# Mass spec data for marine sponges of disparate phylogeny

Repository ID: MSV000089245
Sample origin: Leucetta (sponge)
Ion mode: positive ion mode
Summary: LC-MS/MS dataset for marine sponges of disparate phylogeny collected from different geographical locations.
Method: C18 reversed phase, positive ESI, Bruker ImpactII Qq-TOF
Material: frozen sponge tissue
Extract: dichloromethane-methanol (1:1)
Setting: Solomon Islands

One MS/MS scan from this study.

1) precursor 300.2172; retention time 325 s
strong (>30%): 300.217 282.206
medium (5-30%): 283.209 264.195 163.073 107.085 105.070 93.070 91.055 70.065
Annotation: Likely formula C16H29NO4 ([M+H]+, ion C16H30NO4+). Estimated probability 0.90.
